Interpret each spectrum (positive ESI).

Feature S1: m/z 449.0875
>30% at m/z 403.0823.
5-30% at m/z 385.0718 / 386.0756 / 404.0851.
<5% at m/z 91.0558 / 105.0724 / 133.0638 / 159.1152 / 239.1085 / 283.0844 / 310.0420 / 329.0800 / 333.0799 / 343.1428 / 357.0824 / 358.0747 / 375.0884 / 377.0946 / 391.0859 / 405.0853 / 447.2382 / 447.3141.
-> C24H17O9+; most likely C24H16O9 as [M+H]+. No structure assigned. Retention 4.1 min.
Annotated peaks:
385.0718 = C23H13O6+ (CH2O2 + H2O lost)
403.0823 = C23H15O7+ (CH2O2 lost)
Structure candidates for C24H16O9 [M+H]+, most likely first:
CC(C(=O)O)c1c(O)cc2c(c1C(=O)O)C1(OC(=O)c3ccccc31)c1ccc(O)cc1O2, p=4%
11-O-Demethyl-6-deoxypradinone I, Cc1cc2c(c(O)c1C(=O)O)-c1c(cc3c(c1O)C(=O)c1cc(O)cc(O)c1C3=O)CC2O, p=4%
CC(C(=O)O)c1ccc2c(c1C(=O)O)C(=O)OC21c2ccc(O)cc2Oc2cc(O)ccc21, p=4%
none of these, p=88%

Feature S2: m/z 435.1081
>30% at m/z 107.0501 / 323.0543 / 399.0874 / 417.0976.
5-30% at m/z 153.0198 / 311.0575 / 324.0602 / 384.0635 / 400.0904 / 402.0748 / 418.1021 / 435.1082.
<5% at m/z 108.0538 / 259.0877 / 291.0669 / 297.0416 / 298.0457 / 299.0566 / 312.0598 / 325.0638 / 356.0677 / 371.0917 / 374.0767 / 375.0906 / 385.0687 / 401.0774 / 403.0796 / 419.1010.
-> C24H19O8+; most likely C24H18O8 as [M+H]+. No structure assigned. Retention 4.1 min.
Annotated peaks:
107.0501 = C7H7O+
153.0198 = C7H5O4+
311.0575 = C17H11O6+
323.0543 = C18H11O6+
371.0917 = C23H15O5+ (CH2O2 + H2O lost)
399.0874 = C24H15O6+ (2 H2O lost)
417.0976 = C24H17O7+ (H2O lost)
435.1082 = precursor

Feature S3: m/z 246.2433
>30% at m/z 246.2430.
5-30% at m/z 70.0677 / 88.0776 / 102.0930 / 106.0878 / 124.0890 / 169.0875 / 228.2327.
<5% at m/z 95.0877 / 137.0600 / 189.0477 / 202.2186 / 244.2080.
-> Ion formula C14H32NO2+; adduct and structure open. Retention 4.6 min.
Annotated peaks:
88.0776 = C4H10NO+
95.0877 = C7H11+
102.0930 = C5H12NO+
106.0878 = C4H12NO2+
202.2186 = C12H28NO+ (C2H4O lost)
228.2327 = C14H30NO+ (H2O lost)
246.2430 = precursor
Structure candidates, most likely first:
2-[decyl(2-hydroxyethyl)amino]ethanol, CCCCCCCCCCN(CCO)CCO as [M+H]+, p=45%
Myristic acid, CCCCCCCCCCCCCC(=O)O as [M+NH4]+, p=7%
none of these, p=48%

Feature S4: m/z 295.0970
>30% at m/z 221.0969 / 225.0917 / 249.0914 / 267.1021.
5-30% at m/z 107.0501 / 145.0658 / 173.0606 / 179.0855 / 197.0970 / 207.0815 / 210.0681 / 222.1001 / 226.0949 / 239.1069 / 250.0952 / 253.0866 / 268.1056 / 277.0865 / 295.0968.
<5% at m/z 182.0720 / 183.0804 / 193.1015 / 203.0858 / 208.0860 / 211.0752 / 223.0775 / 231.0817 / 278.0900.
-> Ion formula C18H15O4+; adduct and structure open. Retention 3.7 min.
Annotated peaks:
107.0501 = C7H7O+
145.0658 = C10H9O+
173.0606 = C11H9O2+
179.0855 = C14H11+
197.0970 = C14H13O+ (C4H2O3 lost)
207.0815 = C15H11O+ (C3H4O3 lost)
211.0752 = C14H11O2+ (C4H4O2 lost)
221.0969 = C16H13O+ (C2H2O3 lost)
225.0917 = C15H13O2+ (C3H2O2 lost)
231.0817 = C17H11O+ (CH2O2 + H2O lost)
239.1069 = C16H15O2+ (C2O2 lost)
249.0914 = C17H13O2+ (CH2O2 lost)
253.0866 = C16H13O3+ (C2H2O lost)
267.1021 = C17H15O3+ (CO lost)
277.0865 = C18H13O3+ (H2O lost)
295.0968 = precursor

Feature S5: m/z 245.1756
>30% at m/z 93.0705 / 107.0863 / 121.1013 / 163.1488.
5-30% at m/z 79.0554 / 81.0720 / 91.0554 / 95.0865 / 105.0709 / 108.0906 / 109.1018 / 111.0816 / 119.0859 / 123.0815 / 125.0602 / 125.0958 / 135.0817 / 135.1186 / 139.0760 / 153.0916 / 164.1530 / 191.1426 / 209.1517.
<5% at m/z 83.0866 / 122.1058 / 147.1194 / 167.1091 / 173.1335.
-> C13H25O4+; most likely C13H24O4 as [M+H]+. No structure assigned. Retention 3.5 min.
Annotated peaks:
79.0554 = C6H7+
81.0720 = C6H9+
83.0866 = C6H11+
91.0554 = C7H7+
93.0705 = C7H9+
95.0865 = C7H11+
105.0709 = C8H9+
107.0863 = C8H11+
109.1018 = C8H13+
111.0816 = C7H11O+
119.0859 = C9H11+
121.1013 = C9H13+
123.0815 = C8H11O+
125.0602 = C7H9O2+
125.0958 = C8H13O+
135.1186 = C10H15+
147.1194 = C11H15+ (C2H10O4 lost)
163.1488 = C12H19+ (CH6O4 lost)
167.1091 = C10H15O2+ (C3H10O2 lost)
173.1335 = C13H17+ (H8O4 lost)
191.1426 = C13H19O+ (3 H2O lost)

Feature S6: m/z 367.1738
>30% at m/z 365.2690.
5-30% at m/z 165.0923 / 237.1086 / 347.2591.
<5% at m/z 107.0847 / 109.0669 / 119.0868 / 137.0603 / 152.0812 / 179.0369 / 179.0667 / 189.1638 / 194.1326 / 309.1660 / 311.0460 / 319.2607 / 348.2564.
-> No confident match or formula. Retention 6.6 min.

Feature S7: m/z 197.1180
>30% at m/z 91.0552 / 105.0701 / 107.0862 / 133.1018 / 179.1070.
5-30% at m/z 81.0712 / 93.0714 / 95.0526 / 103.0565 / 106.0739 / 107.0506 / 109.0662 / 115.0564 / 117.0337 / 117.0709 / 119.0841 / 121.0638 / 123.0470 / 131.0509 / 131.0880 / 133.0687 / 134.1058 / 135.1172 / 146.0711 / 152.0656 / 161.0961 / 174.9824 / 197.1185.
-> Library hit: Loliolide; C11H16O3; [M+H]+; CC1(C)CC(O)CC2(C)OC(=O)C=C12. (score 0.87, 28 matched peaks). Retention 3.3 min.
Annotated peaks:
81.0712 = C6H9+
91.0552 = C7H7+
93.0714 = C7H9+
103.0565 = C8H7+ (C3H10O3 lost)
105.0701 = C8H9+ (C3H8O3 lost)
107.0506 = C7H7O+ (C4H10O2 lost)
107.0862 = C8H11+ (C3H6O3 lost)
109.0662 = C7H9O+ (C4H8O2 lost)
115.0564 = C9H7+ (C2H10O3 lost)
117.0709 = C9H9+ (C2H8O3 lost)
121.0638 = C8H9O+ (C3H8O2 lost)
131.0509 = C9H7O+ (C2H10O2 lost)
131.0880 = C10H11+ (CH6O3 lost)
133.1018 = C10H13+ (CH2O2 + H2O lost)
135.1172 = C10H15+ (CH2O3 lost)
161.0961 = C11H13O+ (2 H2O lost)
179.1070 = C11H15O2+ (H2O lost)
197.1185 = precursor

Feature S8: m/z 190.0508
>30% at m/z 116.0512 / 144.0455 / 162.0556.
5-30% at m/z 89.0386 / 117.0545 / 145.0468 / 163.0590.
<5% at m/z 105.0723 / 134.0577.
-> Kynurenic acid, C10H7NO3, [M+H]+, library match (level 2). SMILES O=C(O)c1cc(=O)c2ccccc2[nH]1. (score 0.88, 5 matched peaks). Retention 3.4 min.
Annotated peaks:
89.0386 = C7H5+
116.0512 = C8H6N+ (C2H2O3 lost)
144.0455 = C9H6NO+ (CH2O2 lost)
162.0556 = C9H8NO2+ (CO lost)

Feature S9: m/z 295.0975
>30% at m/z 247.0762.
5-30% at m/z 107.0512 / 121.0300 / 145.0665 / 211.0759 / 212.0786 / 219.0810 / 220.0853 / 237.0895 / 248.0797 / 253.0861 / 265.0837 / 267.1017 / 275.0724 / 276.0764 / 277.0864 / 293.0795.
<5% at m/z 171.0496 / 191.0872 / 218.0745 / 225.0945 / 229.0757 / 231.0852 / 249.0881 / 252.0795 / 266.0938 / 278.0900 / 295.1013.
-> Ion formula C18H15O4+; adduct and structure open. Retention 3.5 min.
Annotated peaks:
107.0512 = C7H7O+
121.0300 = C7H5O2+
145.0665 = C10H9O+
211.0759 = C14H11O2+ (C4H4O2 lost)
219.0810 = C16H11O+ (C2H4O3 lost)
247.0762 = C17H11O2+ (CH4O2 lost)
253.0861 = C16H13O3+ (C2H2O lost)
267.1017 = C17H15O3+ (CO lost)
277.0864 = C18H13O3+ (H2O lost)
295.1013 = precursor

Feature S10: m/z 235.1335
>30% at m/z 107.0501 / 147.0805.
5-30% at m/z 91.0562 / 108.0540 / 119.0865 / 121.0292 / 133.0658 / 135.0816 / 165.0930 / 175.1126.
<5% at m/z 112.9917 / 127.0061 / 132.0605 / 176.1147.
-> Ion formula C14H19O3+; adduct and structure open. Retention 5.2 min.
Annotated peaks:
91.0562 = C7H7+
107.0501 = C7H7O+
119.0865 = C9H11+
121.0292 = C7H5O2+
133.0658 = C9H9O+
135.0816 = C9H11O+
147.0805 = C10H11O+ (C4H8O2 lost)
165.0930 = C10H13O2+ (C4H6O lost)
175.1126 = C12H15O+ (C2H4O2 lost)

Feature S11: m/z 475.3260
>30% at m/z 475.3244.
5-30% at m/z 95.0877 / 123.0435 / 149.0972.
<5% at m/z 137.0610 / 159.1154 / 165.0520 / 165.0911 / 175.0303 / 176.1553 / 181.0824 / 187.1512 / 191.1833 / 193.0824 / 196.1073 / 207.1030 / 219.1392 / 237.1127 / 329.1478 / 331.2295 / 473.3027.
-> Unassigned. Retention 6.2 min.

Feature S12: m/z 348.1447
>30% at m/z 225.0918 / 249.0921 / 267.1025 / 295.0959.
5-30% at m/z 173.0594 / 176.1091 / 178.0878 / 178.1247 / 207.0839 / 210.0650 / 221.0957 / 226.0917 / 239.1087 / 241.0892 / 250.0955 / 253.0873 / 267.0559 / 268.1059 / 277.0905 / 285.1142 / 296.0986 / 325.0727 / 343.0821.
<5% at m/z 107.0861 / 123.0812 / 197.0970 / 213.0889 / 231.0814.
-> C18H22NO6+; most likely C18H18O6 as [M+NH4]+. No structure assigned. Retention 3.8 min.
Annotated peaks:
107.0861 = C8H11+
123.0812 = C8H11O+
173.0594 = C11H9O2+
176.1091 = C11H14NO+
178.0878 = C10H12NO2+
178.1247 = C11H16NO+
197.0970 = C14H13O+
207.0839 = C15H11O+
221.0957 = C16H13O+
225.0918 = C15H13O2+
231.0814 = C17H11O+
239.1087 = C16H15O2+
241.0892 = C15H13O3+
249.0921 = C17H13O2+ (CH9NO4 lost)
253.0873 = C16H13O3+ (C2H9NO3 lost)
267.1025 = C17H15O3+ (CH7NO3 lost)
277.0905 = C18H13O3+ (H9NO3 lost)
285.1142 = C17H17O4+ (CH5NO2 lost)
295.0959 = C18H15O4+ (2 H2O + NH3 lost)

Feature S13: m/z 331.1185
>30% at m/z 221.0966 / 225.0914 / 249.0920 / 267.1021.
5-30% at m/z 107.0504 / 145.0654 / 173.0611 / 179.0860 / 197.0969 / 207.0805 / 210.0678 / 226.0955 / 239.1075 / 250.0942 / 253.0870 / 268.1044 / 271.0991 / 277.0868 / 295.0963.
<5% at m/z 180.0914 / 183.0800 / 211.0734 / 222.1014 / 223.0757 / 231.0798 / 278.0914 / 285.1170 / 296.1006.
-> C18H19O6+; most likely C18H18O6 as [M+H]+. No structure assigned. Retention 3.8 min.
Annotated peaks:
107.0504 = C7H7O+
145.0654 = C10H9O+
173.0611 = C11H9O2+
179.0860 = C14H11+
197.0969 = C14H13O+
207.0805 = C15H11O+
221.0966 = C16H13O+
225.0914 = C15H13O2+
239.1075 = C16H15O2+ (C2H4O4 lost)
249.0920 = C17H13O2+ (CH6O4 lost)
253.0870 = C16H13O3+ (C2H6O3 lost)
267.1021 = C17H15O3+ (CH2O2 + H2O lost)
271.0991 = C16H15O4+ (C2H4O2 lost)
277.0868 = C18H13O3+ (3 H2O lost)
295.0963 = C18H15O4+ (2 H2O lost)

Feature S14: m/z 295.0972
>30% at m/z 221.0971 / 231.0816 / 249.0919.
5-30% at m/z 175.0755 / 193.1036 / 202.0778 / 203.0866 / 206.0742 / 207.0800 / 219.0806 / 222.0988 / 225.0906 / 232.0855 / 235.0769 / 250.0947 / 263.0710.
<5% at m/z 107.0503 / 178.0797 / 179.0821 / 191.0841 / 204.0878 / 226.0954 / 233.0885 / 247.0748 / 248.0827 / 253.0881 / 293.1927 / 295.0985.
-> Ion formula C18H15O4+; adduct and structure open. Retention 3.7 min.
Annotated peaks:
175.0755 = C11H11O2+
193.1036 = C15H13+
203.0866 = C16H11+ (C2H4O4 lost)
207.0800 = C15H11O+ (C3H4O3 lost)
219.0806 = C16H11O+ (C2H4O3 lost)
221.0971 = C16H13O+ (C2H2O3 lost)
225.0906 = C15H13O2+ (C3H2O2 lost)
231.0816 = C17H11O+ (CH2O2 + H2O lost)
235.0769 = C16H11O2+ (C2H4O2 lost)
249.0919 = C17H13O2+ (CH2O2 lost)
263.0710 = C17H11O3+ (CH4O lost)
295.0985 = precursor

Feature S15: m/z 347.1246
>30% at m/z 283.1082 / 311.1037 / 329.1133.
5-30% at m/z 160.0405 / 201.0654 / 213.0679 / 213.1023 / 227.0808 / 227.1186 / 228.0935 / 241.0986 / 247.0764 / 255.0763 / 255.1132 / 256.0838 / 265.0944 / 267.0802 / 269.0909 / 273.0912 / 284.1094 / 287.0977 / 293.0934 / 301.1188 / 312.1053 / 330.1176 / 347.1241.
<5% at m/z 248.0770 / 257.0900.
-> C17H19N2O6+; most likely C17H18N2O6 as [M+H]+. No structure assigned. Retention 3.5 min.
Annotated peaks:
160.0405 = C9H6NO2+
201.0654 = C11H9N2O2+
213.0679 = C12H9N2O2+
213.1023 = C13H13N2O+
227.1186 = C14H15N2O+
241.0986 = C14H13N2O2+
255.0763 = C14H11N2O3+ (C3H8O3 lost)
255.1132 = C15H15N2O2+ (C2H4O4 lost)
256.0838 = C11H14NO6+ (C6H5N lost)
267.0802 = C15H11N2O3+ (C2H8O3 lost)
273.0912 = C14H13N2O4+ (C3H6O2 lost)
283.1082 = C16H15N2O3+ (CH2O2 + H2O lost)
293.0934 = C17H13N2O3+ (3 H2O lost)
301.1188 = C16H17N2O4+ (CH2O2 lost)
311.1037 = C17H15N2O4+ (2 H2O lost)
329.1133 = C17H17N2O5+ (H2O lost)
347.1241 = precursor

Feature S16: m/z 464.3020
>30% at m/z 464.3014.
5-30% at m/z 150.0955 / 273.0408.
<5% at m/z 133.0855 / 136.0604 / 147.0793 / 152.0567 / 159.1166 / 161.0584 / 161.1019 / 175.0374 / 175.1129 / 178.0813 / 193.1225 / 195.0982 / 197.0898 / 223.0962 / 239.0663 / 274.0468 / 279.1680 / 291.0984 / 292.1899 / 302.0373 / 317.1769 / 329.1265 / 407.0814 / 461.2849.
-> Unassigned. Retention 4.3 min.

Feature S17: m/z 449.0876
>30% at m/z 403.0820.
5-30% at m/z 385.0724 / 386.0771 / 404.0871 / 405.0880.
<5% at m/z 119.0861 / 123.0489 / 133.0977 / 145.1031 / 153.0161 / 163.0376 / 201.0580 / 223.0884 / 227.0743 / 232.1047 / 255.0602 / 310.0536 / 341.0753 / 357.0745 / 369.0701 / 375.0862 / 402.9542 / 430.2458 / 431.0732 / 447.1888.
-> C24H17O9+; most likely C24H16O9 as [M+H]+. No structure assigned. Retention 3.9 min.
Annotated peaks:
385.0724 = C23H13O6+ (CH2O2 + H2O lost)
403.0820 = C23H15O7+ (CH2O2 lost)
Structure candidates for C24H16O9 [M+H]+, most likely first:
CC(C(=O)O)c1c(O)cc2c(c1C(=O)O)C1(OC(=O)c3ccccc31)c1ccc(O)cc1O2, p=4%
11-O-Demethyl-6-deoxypradinone I, Cc1cc2c(c(O)c1C(=O)O)-c1c(cc3c(c1O)C(=O)c1cc(O)cc(O)c1C3=O)CC2O, p=4%
CC(C(=O)O)c1ccc2c(c1C(=O)O)C(=O)OC21c2ccc(O)cc2Oc2cc(O)ccc21, p=4%
none of these, p=88%

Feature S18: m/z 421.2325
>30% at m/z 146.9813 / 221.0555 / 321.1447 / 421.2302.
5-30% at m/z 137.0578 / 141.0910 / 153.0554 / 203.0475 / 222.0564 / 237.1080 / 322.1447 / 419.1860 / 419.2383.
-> C18H39NaO7P+; most likely C18H39O7P as [M+Na]+. No structure assigned. Class: Organic phosphoric acids and derivatives. Retention 6.7 min.
Annotated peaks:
146.9813 = C2H5NaO4P+
153.0554 = C8H9O3+
221.0555 = C6H15NaO5P+
321.1447 = C12H27NaO6P+
421.2302 = precursor
Structure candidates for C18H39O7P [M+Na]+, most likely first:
Tri(butoxyethyl)phosphate, CCCCOCCOP(=O)(OCCOCCCC)OCCOCCCC, p=17%
none of these, p=83%

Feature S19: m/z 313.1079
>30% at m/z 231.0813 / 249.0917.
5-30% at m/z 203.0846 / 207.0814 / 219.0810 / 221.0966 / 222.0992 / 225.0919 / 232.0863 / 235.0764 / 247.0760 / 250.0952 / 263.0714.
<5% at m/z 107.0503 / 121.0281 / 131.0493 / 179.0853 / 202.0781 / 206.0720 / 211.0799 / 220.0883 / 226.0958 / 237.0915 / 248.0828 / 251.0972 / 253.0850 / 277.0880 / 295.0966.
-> C18H17O5+; most likely C18H16O5 as [M+H]+. No structure assigned. Retention 3.7 min.
Annotated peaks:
203.0846 = C16H11+
207.0814 = C15H11O+
219.0810 = C16H11O+ (C2H6O4 lost)
221.0966 = C16H13O+ (C2H4O4 lost)
225.0919 = C15H13O2+ (C3H4O3 lost)
231.0813 = C17H11O+ (CH6O4 lost)
235.0764 = C16H11O2+ (C2H6O3 lost)
247.0760 = C17H11O2+ (CH6O3 lost)
249.0917 = C17H13O2+ (CH2O2 + H2O lost)
263.0714 = C17H11O3+ (CH6O2 lost)

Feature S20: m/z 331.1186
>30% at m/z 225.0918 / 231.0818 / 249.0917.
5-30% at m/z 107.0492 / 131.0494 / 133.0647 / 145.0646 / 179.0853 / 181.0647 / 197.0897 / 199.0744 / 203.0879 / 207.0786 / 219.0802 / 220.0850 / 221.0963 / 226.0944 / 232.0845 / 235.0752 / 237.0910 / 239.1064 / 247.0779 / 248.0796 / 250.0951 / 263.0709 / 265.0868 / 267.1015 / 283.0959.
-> C18H19O6+; most likely C18H18O6 as [M+H]+. No structure assigned. Retention 3.7 min.
Annotated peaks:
107.0492 = C7H7O+
131.0494 = C9H7O+
133.0647 = C9H9O+
145.0646 = C10H9O+
179.0853 = C14H11+
181.0647 = C13H9O+
199.0744 = C13H11O2+
203.0879 = C16H11+
219.0802 = C16H11O+
221.0963 = C16H13O+
225.0918 = C15H13O2+
231.0818 = C17H11O+
235.0752 = C16H11O2+ (C2H8O4 lost)
237.0910 = C16H13O2+ (C2H6O4 lost)
239.1064 = C16H15O2+ (C2H4O4 lost)
247.0779 = C17H11O2+ (CH8O4 lost)
249.0917 = C17H13O2+ (CH6O4 lost)
263.0709 = C17H11O3+ (CH8O3 lost)
265.0868 = C17H13O3+ (CH6O3 lost)
267.1015 = C17H15O3+ (CH2O2 + H2O lost)
283.0959 = C17H15O4+ (CH4O2 lost)

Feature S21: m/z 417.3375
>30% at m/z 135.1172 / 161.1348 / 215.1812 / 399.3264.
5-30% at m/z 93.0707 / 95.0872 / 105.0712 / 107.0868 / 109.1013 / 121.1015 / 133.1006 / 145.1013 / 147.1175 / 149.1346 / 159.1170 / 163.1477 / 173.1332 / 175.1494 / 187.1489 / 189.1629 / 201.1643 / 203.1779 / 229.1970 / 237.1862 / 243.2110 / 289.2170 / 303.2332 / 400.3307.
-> Ion formula C27H45O3+; adduct and structure open. Class: Steroids and steroid derivatives. Retention 6.9 min.
Annotated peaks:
93.0707 = C7H9+
95.0872 = C7H11+
105.0712 = C8H9+
107.0868 = C8H11+
109.1013 = C8H13+
121.1015 = C9H13+
133.1006 = C10H13+
135.1172 = C10H15+
145.1013 = C11H13+
147.1175 = C11H15+
149.1346 = C11H17+
159.1170 = C12H15+
161.1348 = C12H17+
163.1477 = C12H19+
173.1332 = C13H17+
175.1494 = C13H19+
187.1489 = C14H19+
189.1629 = C14H21+
201.1643 = C15H21+
215.1812 = C16H23+
229.1970 = C17H25+
237.1862 = C15H25O2+
243.2110 = C18H27+
289.2170 = C19H29O2+
303.2332 = C20H31O2+
399.3264 = C27H43O2+ (H2O lost)

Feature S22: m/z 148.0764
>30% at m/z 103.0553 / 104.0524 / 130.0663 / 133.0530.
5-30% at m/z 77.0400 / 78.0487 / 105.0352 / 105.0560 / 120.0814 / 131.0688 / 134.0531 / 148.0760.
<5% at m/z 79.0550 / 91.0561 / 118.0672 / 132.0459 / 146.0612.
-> [M+H]+ of 3-methyl-2-oxindole (C9H9NO); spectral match. CC1C(=O)Nc2ccccc21 The spectrum does not separate it from Cc1c(O)[nH]c2ccccc12. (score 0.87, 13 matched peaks). Retention 3.5 min.
Annotated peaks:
77.0400 = C6H5+ (C3H5NO lost)
79.0550 = C6H7+ (C3H3NO lost)
91.0561 = C7H7+ (C2H3NO lost)
103.0553 = C8H7+ (CH3NO lost)
105.0352 = C7H5O+ (C2H5N lost)
118.0672 = C8H8N+ (CH2O lost)
120.0814 = C8H10N+ (CO lost)
130.0663 = C9H8N+ (H2O lost)
148.0760 = precursor

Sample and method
Organism or sample type: Ceratotherium simum simum
Instrument: maXis
Study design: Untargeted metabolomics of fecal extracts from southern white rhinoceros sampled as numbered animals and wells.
This injection: material: feces; method: C18 RP-UHPLC, positive mode, Bruker maXis Impact; extract: methanol
Dataset: SD Zoo - TheWilds - Maxis
Keywords: Rhino, fecal
MassIVE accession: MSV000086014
